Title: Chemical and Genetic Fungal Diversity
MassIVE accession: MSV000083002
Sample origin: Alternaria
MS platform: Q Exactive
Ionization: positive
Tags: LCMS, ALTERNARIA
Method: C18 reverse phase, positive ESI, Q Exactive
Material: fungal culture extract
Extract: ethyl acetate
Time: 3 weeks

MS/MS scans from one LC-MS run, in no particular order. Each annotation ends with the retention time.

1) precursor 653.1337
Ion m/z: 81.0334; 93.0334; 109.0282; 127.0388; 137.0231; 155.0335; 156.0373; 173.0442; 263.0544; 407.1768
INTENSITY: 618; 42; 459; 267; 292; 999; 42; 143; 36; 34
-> Fragments: 155.0335 C7H7O4+, 137.0231 C7H5O3+, 109.0282 C6H5O2+, 81.0334 C5H5O+. Formula C28H28O18 ([M+H]+), rings plus double bonds: 15. No structure assigned. Retention 2.3 min.

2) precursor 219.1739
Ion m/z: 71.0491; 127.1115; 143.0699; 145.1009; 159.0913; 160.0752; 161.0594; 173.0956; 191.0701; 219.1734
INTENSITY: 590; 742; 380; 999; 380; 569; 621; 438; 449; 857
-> Assigned ions: 145.1009 C11H13+, 127.1115 C8H15O+, 71.0491 C4H7O+. Ion formula C15H23O+; adduct and structure open. Retention 2.2 min.

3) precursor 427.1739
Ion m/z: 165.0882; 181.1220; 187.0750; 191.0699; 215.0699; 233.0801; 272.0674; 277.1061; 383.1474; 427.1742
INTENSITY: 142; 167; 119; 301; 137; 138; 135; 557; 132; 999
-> Fragment formulas: 277.1061 C15H17O5+, 191.0699 C11H11O3+. Ion formula C24H27O7+; adduct and structure open. Retention 3.8 min.

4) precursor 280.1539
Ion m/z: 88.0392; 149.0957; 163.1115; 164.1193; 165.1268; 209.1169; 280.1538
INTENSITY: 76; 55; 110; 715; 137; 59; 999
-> Main product ions: 209.1169 C12H17O3+, 165.1268 C11H17O+, 163.1115 C11H15O+, 88.0392 C3H6NO2+. Ion formula C15H22NO4+; adduct and structure open. Retention 3.8 min.

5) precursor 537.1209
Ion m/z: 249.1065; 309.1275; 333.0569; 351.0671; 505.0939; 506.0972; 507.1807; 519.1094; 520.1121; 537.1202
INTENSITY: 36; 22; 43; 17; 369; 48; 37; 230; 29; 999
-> C22H26NaO14+; most likely C22H26O14 as [M+Na]+. No structure assigned. Retention 3.5 min.

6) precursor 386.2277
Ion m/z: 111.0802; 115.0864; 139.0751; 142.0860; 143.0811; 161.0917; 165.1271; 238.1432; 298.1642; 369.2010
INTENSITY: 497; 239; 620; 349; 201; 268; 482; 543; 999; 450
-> Fragments: 369.2010 C18H29N2O6+, 298.1642 C15H24NO5+, 238.1432 C13H20NO3+, 165.1271 C11H17O+, 139.0751 C8H11O2+, 111.0802 C7H11O+. Ion formula C18H32N3O6+; adduct and structure open. Retention 3.1 min.

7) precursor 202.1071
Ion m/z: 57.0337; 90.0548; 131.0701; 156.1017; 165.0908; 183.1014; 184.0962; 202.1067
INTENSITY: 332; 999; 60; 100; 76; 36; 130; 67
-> Fragments: 184.0962 C9H14NO3+, 156.1017 C8H14NO2+, 131.0701 C6H11O3+, 90.0548 C3H8NO2+, 57.0337 C3H5O+. Ion formula C9H16NO4+; adduct and structure open. Likely class: Carboxylic acids and derivatives. Retention 3.6 min.

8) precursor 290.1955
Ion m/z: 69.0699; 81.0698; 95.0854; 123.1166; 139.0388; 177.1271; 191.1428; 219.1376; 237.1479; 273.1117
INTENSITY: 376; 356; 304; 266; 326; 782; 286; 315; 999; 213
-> Fragment formulas: 237.1479 C14H21O3+, 177.1271 C12H17O+, 69.0699 C5H9+. C14H28NO5+; most likely C14H24O5 as [M+NH4]+. No structure assigned. Retention 4.0 min.

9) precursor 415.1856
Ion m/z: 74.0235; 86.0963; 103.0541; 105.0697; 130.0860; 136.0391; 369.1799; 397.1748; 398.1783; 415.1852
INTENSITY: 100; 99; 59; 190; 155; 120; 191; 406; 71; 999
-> Peaks explained: 397.1748 C22H25N2O5+, 369.1799 C21H25N2O4+, 136.0391 C7H6NO2+, 130.0860 C6H12NO2+, 105.0697 C8H9+, 74.0235 C2H4NO2+. C22H27N2O6+; most likely C22H26N2O6 as [M+H]+. No structure assigned. Retention 3.8 min.

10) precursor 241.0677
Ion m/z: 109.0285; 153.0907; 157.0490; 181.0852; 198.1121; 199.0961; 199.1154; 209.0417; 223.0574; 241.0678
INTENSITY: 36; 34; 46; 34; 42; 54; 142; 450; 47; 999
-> Main product ions: 223.0574 C9H12NaO5+, 209.0417 C8H10NaO5+, 157.0490 C7H9O4+. C9H14NaO6+; most likely C9H14O6 as [M+Na]+. No structure assigned. Retention 0.7 min.

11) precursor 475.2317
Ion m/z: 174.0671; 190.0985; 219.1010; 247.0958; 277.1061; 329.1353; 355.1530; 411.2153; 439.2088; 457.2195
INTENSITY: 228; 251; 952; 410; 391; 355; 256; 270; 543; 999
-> Fragments: 457.2195 C26H33O7+, 219.1010 C13H15O3+. Ion formula C26H35O8+; adduct and structure open. Retention 3.9 min.

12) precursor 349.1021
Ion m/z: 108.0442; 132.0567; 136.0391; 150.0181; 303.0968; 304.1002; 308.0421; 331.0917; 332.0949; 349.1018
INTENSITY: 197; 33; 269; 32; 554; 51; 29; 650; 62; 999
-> Fragment formulas: 331.0917 C16H15N2O6+, 303.0968 C15H15N2O5+, 136.0391 C7H6NO2+. Ion formula C16H17N2O7+; adduct and structure open. Retention 1.7 min.

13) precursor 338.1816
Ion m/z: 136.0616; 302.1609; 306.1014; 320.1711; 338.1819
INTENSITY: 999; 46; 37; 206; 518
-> Fragments: 320.1711 C15H22N5O3+, 302.1609 C15H20N5O2+, 136.0616 C5H6N5+. C15H24N5O4+; most likely C15H23N5O4 as [M+H]+. No structure assigned. Retention 2.6 min.

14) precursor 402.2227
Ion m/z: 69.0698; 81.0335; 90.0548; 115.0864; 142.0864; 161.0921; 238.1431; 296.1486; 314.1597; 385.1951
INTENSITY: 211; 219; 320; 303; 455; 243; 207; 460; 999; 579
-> Main product ions: 385.1951 C18H29N2O7+, 314.1597 C15H24NO6+. Ion formula probably C18H32N3O7+. Retention 2.3 min.

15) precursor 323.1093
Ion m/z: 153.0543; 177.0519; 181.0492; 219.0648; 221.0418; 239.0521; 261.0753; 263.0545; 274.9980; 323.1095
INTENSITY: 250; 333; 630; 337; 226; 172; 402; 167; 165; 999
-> Assigned ions: 239.0521 C9H12NaO6+, 221.0418 C9H10NaO5+, 219.0648 C12H11O4+, 181.0492 C9H9O4+, 177.0519 C8H10NaO3+, 153.0543 C8H9O3+. C14H20NaO7+; most likely C14H20O7 as [M+Na]+. No structure assigned. Retention 3.7 min.

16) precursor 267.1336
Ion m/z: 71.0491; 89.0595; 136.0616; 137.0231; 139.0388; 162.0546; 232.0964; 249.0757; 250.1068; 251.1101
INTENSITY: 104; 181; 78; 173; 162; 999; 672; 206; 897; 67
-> Assigned ions: 250.1068 C13H16NO4+, 232.0964 C13H14NO3+, 162.0546 C9H8NO2+. C13H19N2O4+; most likely C13H15NO4 as [M+NH4]+. No structure assigned. Retention 2.8 min.

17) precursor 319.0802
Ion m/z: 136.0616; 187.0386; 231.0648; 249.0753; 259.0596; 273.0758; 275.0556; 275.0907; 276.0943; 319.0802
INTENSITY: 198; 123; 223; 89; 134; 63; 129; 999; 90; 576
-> Fragments: 275.0907 C15H15O5+, 231.0648 C13H11O4+. C16H15O7+; most likely C16H14O7 as [M+H]+. No structure assigned. Retention 2.6 min.

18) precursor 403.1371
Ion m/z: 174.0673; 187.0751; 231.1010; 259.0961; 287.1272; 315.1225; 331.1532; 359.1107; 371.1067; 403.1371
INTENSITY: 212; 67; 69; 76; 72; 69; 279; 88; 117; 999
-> Assigned ions: 359.1107 C19H19O7+, 331.1532 C19H23O5+, 259.0961 C15H15O4+. C21H23O8+; most likely C21H22O8 as [M+H]+. No structure assigned. Retention 3.7 min.

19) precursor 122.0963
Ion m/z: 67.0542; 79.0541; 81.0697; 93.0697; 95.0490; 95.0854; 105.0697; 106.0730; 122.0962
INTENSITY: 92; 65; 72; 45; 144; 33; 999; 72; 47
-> Fragments: 105.0697 C8H9+, 67.0542 C5H7+. Ion formula C8H12N+; adduct and structure open. Retention 0.7 min.

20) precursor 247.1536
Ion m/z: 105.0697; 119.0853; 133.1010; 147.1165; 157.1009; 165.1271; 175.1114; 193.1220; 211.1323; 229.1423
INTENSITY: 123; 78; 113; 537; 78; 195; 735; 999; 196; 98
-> Assigned ions: 211.1323 C12H19O3+, 193.1220 C12H17O2+, 175.1114 C12H15O+, 147.1165 C11H15+. C12H23O5+; most likely C12H22O5 as [M+H]+. No structure assigned. Retention 3.0 min.
Possible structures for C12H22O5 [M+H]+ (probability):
6-hydroxydodecanedioic acid, O=C(O)CCCCCC(O)CCCCC(=O)O (0.12)
5-hydroxydodecanedioic acid, O=C(O)CCCCCCC(O)CCCC(=O)O (0.07)
something else (0.81)

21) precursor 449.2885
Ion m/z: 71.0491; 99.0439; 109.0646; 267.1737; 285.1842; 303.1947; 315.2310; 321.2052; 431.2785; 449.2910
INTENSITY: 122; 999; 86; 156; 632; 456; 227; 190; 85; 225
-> Peaks explained: 315.2310 C21H31O2+, 303.1947 C19H27O3+, 285.1842 C19H25O2+, 99.0439 C5H7O2+. Ion formula C26H41O6+; adduct and structure open. Retention 3.9 min.

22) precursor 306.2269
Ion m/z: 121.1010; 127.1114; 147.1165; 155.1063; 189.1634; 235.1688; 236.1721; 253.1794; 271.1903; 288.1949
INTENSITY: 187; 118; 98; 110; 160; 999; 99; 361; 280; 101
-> Fragment formulas: 271.1903 C15H27O4+, 253.1794 C15H25O3+, 235.1688 C15H23O2+, 189.1634 C14H21+, 127.1114 C8H15O+, 121.1010 C9H13+. C15H32NO5+; most likely C15H28O5 as [M+NH4]+. No structure assigned. Retention 3.8 min.

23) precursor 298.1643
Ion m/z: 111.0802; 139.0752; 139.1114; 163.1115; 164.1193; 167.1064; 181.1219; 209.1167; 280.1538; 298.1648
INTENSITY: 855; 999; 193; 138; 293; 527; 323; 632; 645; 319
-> Ion formula probably C15H24NO5+. Retention 3.7 min.

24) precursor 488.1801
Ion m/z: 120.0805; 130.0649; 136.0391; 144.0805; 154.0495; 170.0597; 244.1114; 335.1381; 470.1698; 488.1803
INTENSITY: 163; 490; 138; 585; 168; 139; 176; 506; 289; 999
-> Main product ions: 470.1698 C27H24N3O5+, 335.1381 C20H19N2O3+, 244.1114 C18H14N+, 154.0495 C7H8NO3+, 144.0805 C10H10N+, 130.0649 C9H8N+. C27H26N3O6+; most likely C27H25N3O6 as [M+H]+. No structure assigned. Retention 3.9 min.

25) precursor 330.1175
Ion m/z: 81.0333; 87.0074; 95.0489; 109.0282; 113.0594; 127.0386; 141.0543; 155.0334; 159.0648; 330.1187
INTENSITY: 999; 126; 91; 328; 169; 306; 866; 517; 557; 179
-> Main product ions: 159.0648 C7H11O4+, 141.0543 C7H9O3+, 81.0333 C5H5O+. Ion formula C14H20NO8+; adduct and structure open. Retention 2.5 min.

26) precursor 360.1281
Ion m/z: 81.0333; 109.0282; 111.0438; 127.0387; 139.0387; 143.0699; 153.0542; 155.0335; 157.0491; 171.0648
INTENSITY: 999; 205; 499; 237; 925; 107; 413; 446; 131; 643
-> C15H22NO9+; most likely C15H18O9 as [M+NH4]+. No structure assigned. Retention 3.0 min.

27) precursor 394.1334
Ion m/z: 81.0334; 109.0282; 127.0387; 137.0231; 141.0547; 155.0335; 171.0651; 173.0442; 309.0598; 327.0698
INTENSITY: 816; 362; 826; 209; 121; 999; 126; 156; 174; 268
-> Fragments: 155.0335 C7H7O4+, 127.0387 C6H7O3+. Ion formula C15H24NO11+; adduct and structure open. Retention 0.6 min.

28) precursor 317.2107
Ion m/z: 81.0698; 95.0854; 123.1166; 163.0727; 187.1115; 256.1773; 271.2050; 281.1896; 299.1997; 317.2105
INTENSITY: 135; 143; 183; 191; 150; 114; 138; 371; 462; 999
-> Fragment formulas: 299.1997 C20H27O2+, 281.1896 C20H25O+. Ion formula C20H29O3+; adduct and structure open. Retention 3.4 min.

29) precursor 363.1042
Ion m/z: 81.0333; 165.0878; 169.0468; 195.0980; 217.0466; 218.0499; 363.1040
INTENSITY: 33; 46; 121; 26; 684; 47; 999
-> Main product ions: 217.0466 C10H10NaO4+, 169.0468 C6H10NaO4+. C16H20NaO8+; most likely C16H20O8 as [M+Na]+. No structure assigned. Retention 2.5 min.

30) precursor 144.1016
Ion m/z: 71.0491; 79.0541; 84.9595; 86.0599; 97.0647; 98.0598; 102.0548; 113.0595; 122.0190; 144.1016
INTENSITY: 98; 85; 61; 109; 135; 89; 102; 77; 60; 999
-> Assigned ions: 102.0548 C4H8NO2+, 97.0647 C6H9O+, 86.0599 C4H8NO+. Ion formula C7H14NO2+; adduct and structure open. Retention 0.3 min.

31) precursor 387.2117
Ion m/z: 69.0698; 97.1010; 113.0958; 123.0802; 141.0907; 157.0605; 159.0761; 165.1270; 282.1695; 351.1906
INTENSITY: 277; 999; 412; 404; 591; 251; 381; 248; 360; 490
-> Peaks explained: 141.0907 C8H13O2+, 97.1010 C7H13+. Level 4: C18H30N2O7 | [M+H]+. Retention 2.9 min.

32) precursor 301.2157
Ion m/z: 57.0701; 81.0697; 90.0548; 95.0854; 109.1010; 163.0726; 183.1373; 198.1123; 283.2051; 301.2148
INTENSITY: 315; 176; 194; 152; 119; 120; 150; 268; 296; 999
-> Main product ions: 283.2051 C20H27O+, 57.0701 C4H9+. Ion formula C20H29O2+; adduct and structure open. Retention 4.1 min.
Possible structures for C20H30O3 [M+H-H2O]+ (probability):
CC1=CC(=O)C(O)C(C)=CC(CO)C(C)CC2C=C(C)C2CC1 (0.14)
something else (0.86)

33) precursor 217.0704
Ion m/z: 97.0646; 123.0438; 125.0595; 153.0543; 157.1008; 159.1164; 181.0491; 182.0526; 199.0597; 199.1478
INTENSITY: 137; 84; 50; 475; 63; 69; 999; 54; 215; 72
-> Main product ions: 181.0491 C9H9O4+, 153.0543 C8H9O3+. C9H13O6+; most likely C9H12O6 as [M+H]+. No structure assigned. Retention 3.7 min.

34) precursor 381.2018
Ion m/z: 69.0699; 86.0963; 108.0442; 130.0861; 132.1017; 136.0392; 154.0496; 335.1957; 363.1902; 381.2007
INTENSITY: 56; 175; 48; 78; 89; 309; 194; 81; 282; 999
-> Assigned ions: 363.1902 C19H27N2O5+, 154.0496 C7H8NO3+, 136.0392 C7H6NO2+. Formula C19H28N2O6 ([M+H]+), rings plus double bonds: 7. No structure assigned. Retention 3.4 min.

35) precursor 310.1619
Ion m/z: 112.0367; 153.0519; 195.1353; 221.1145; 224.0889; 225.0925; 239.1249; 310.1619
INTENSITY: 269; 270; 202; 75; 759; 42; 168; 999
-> Fragments: 239.1249 C11H20NaO4+, 224.0889 C9H15NNaO4+, 221.1145 C11H18NaO3+, 195.1353 C10H20NaO2+, 153.0519 C6H10NaO3+, 112.0367 C3H7NNaO2+. C14H25NNaO5+; most likely C14H25NO5 as [M+Na]+. No structure assigned. Retention 3.6 min.
